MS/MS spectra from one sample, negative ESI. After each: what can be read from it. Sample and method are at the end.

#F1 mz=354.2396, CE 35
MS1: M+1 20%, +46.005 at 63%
83.0491 (40)
100.0757 (65)
110.0600 (260)
111.0441 (73)
112.0757 (98)
128.0705 (76)
129.1024 (81)
205.1346 (84) "C12H17N2O-"
207.1501 (77) "C12H19N2O-"
223.0812 (58)
223.1449 (58) "C12H19N2O2-"
224.1767 (250) "C12H22N3O-"
318.2186 (999) "C18H28N3O2-"
336.2295 (980) "C18H30N3O3-"
354.2401 (542) "C18H32N3O4- (precursor)"
-> Ion C18H32N3O4-, likely [M-H]- of C18H33N3O4; structure open. Estimated probability 0.91. tR 123 s.

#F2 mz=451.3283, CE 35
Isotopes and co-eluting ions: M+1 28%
95.0490 (7)
112.0756 (77)
113.0597 (11)
129.1023 (50)
130.0863 (87)
153.1024 (5)
207.1498 (43)
224.1764 (51)
225.1605 (122) "C12H21N2O2-"
242.1871 (5) "C12H24N3O2-"
320.2343 (19) "C18H30N3O2-"
337.2612 (44) "C18H33N4O2-"
338.2455 (9) "C18H32N3O3-"
433.3183 (112) "C24H41N4O3-"
451.3290 (999) "C24H43N4O4- (precursor)"
-> Composition C24H43N4O4-; not identified further. Estimated probability 0.91. tR 131 s.

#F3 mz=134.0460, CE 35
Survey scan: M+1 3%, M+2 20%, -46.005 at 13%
65.0133 (15)
92.0242 (47)
107.0351 (201) "C3H7O4-"
134.0461 (999) "C4H8NO4- (precursor)"
-> Composition C4H8NO4-; not identified further. May be an in-source fragment. Estimated probability 0.93. tR 307 s.

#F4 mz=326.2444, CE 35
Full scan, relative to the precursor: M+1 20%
100.0756 (361)
129.1022 (50)
195.1497 (116)
207.1496 (90)
213.1604 (65)
224.1765 (166) "C12H22N3O-"
308.2344 (999) "C17H30N3O2-"
326.2450 (571) "C17H32N3O3- (precursor)"
-> Ion C17H32N3O3-, likely [M-H]- of C17H33N3O3; structure open. Estimated probability 0.94. tR 106 s.

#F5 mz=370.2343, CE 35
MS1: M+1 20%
81.0334 (45) "C3H3N3-•"
83.0490 (380)
100.0756 (45)
112.0757 (29)
127.0390 (15)
130.0864 (50)
145.0497 (23)
195.1496 (17)
224.1766 (26) "C12H22N3O-"
240.1241 (33) "C12H18NO4-"
243.1714 (21) "C12H23N2O3-"
308.2346 (21) "C17H30N3O2-"
334.2332 (24)
370.2347 (999) "C18H32N3O5- (precursor)"
-> Ion C18H32N3O5-; neutral C18H33N3O5, RDBE 4; structure open. tR 145 s.

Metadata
MS platform: Q Exactive
Study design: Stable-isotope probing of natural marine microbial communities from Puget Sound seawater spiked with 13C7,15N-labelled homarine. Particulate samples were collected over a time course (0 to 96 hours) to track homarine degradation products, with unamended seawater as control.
Latitude and longitude as deposited: 48.15 N, 123.01 W
Material: marine particulate matter on filter
Method: HILIC negative mode DDA
Time: 0 hours
Setting: Puget Sound seawater, 8 m depth, summer
Treatment: unamended control (no labelled homarine)
Project: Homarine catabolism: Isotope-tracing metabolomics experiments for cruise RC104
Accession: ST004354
